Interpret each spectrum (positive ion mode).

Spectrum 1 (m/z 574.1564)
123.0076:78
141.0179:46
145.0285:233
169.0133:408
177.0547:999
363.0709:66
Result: Tentative composition C27H28NO13+. Confidence 0.66. RT 201 s.
Annotated peaks: 363.0709 C17H15O9+; 177.0547 C10H9O3+; 169.0133 C7H5O5+; 145.0285 C9H5O2+; 141.0179 C6H5O4+

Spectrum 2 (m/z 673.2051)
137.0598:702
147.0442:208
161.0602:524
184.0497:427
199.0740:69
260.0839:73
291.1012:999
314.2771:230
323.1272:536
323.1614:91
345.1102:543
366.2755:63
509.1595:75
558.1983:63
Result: C38H34NaO10+; most likely C38H34O10 as [M+Na]+. No structure assigned. Confidence 0.96. RT 302 s.
Annotated peaks: 509.1595 C31H25O7+; 345.1102 C20H18NaO4+; 323.1614 C19H24NaO3+; 323.1272 C20H19O4+; 291.1012 C19H15O3+; 199.0740 C11H12NaO2+; 184.0497 C10H9NaO2+•; 161.0602 C10H9O2+; 147.0442 C9H7O2+; 137.0598 C8H9O2+
Candidates for C38H34O10 [M+Na]+, with the chance of each: COc1cc(C2Oc3c(OC)cc(C=CCOC(=O)C=Cc4ccc(O)cc4)cc3C2COC(=O)C=Cc2ccc(O)cc2)ccc1O (in silico) 11%; COc1cc(C2Oc3c(ccc(C=CCOC(=O)C=Cc4ccc(O)cc4)c3OC)C2COC(=O)C=Cc2ccc(O)cc2)ccc1O (in silico) 3%; other 86%

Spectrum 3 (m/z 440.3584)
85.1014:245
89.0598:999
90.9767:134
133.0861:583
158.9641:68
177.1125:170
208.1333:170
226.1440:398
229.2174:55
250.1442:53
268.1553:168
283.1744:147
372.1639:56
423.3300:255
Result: Composition C22H50NO7+; not identified further. Class: Organooxygen compounds. Confidence 0.98. RT 312 s.
Annotated peaks: 283.1744 C12H27O7+; 226.1440 C12H20NO3+; 208.1333 C12H18NO2+; 177.1125 C8H17O4+; 133.0861 C6H13O3+; 89.0598 C4H9O2+; 85.1014 C6H13+

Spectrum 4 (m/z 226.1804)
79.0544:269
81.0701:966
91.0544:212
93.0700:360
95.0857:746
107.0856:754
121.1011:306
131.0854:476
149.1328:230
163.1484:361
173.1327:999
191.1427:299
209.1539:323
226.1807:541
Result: Composition C13H24NO2+; not identified further. Confidence 1.00. RT 345 s.
Annotated peaks: 226.1807 C13H24NO2+ (precursor); 209.1539 C13H21O2+ (loss of NH3); 191.1427 C13H19O+ (loss of H2O + NH3); 173.1327 C13H17+ (loss of 2 H2O + NH3); 163.1484 C12H19+ (loss of CH5NO2); 149.1328 C11H17+ (loss of C2H7NO2); 131.0854 C10H11+ (loss of C3H13NO2); 121.1011 C9H13+; 107.0856 C8H11+; 95.0857 C7H11+; 93.0700 C7H9+; 91.0544 C7H7+; 81.0701 C6H9+; 79.0544 C6H7+

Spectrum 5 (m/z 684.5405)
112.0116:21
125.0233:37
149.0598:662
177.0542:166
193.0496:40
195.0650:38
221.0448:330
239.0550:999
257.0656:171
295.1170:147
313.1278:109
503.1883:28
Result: No annotation. RT 427 s.

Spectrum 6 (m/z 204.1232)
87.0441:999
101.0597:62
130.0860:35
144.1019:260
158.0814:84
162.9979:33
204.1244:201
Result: Tentative composition C9H18NO4+. Confidence 0.74. RT 451 s.
Annotated peaks: 204.1244 C9H18NO4+ (precursor); 158.0814 C7H12NO3+ (loss of C2H6O); 144.1019 C7H14NO2+ (loss of C2H4O2); 101.0597 C5H9O2+; 87.0441 C4H7O2+

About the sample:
Species: Zea mays, Bacillus subtilis
Acquired on: Q-Exactive
Study design: Time-course metabolomics of sprouting corn seeds, roots and sprouts, comparing uninoculated controls with seeds treated with Bacillus subtilis (SRF) and a wild-type Bacillus strain (WT). The design samples four time points across plant tissues.
Preparation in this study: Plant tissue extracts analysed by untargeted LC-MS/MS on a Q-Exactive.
Time: time point T4
Material: root
Data set: Corn Time Laps II
